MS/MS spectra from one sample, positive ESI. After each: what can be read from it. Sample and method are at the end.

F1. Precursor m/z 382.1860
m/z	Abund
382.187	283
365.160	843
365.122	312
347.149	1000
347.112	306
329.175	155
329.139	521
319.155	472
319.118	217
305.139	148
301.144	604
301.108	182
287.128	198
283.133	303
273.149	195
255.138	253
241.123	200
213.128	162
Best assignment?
C19H28NO7+; most likely C19H24O7 as [M+NH4]+. No structure assigned. Eluted at 5.3 min.
Annotated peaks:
  m/z 213.128 C15H17O+
  m/z 241.123 C16H17O2+
  m/z 255.138 C17H19O2+
  m/z 273.149 C17H21O3+
  m/z 283.133 C18H19O3+ (loss of CH9NO4)
  m/z 287.128 C17H19O4+ (loss of C2H9NO3)
  m/z 301.108 C17H17O5+ (loss of C2H11NO2)
  m/z 301.144 C18H21O4+ (loss of CH7NO3)
  m/z 305.139 C17H21O5+ (loss of C2H7NO2)
  m/z 319.118 C17H19O6+ (loss of C2H9NO)
  m/z 319.155 C18H23O5+ (loss of CH5NO2)
  m/z 329.139 C19H21O5+ (loss of 2 H2O + NH3)
  m/z 347.149 C19H23O6+ (loss of H2O + NH3)
  m/z 365.160 C19H25O7+ (loss of NH3)
  m/z 382.187 C19H28NO7+ precursor

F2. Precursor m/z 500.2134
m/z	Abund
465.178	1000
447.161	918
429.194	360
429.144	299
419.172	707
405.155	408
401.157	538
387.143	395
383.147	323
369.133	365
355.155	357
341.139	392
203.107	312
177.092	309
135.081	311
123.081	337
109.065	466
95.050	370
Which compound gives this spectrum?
C23H34NO11+; most likely C23H30O11 as [M+NH4]+. No structure assigned. Eluted at 5.3 min.
Annotated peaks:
  m/z 95.050 C6H7O+
  m/z 109.065 C7H9O+
  m/z 123.081 C8H11O+
  m/z 135.081 C9H11O+
  m/z 177.092 C11H13O2+
  m/z 203.107 C13H15O2+
  m/z 341.139 C20H21O5+
  m/z 355.155 C21H23O5+
  m/z 405.155 C21H25O8+ (loss of C2H9NO3)
  m/z 419.172 C22H27O8+ (loss of CH7NO3)
  m/z 465.178 C23H29O10+ (loss of H2O + NH3)

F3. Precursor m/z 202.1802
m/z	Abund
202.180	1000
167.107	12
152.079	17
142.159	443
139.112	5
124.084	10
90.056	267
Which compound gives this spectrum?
C11H24NO2+; most likely C11H23NO2 as [M+H]+. No structure assigned. Likely class: Carboxylic acids and derivatives. Eluted at 5.3 min.
Annotated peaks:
  m/z 90.056 C3H8NO2+
  m/z 142.159 C9H20N+ (loss of C2H4O2)
  m/z 202.180 C11H24NO2+ precursor

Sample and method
Source given for the study: environmental samples
MS platform: Q Exactive
Preparation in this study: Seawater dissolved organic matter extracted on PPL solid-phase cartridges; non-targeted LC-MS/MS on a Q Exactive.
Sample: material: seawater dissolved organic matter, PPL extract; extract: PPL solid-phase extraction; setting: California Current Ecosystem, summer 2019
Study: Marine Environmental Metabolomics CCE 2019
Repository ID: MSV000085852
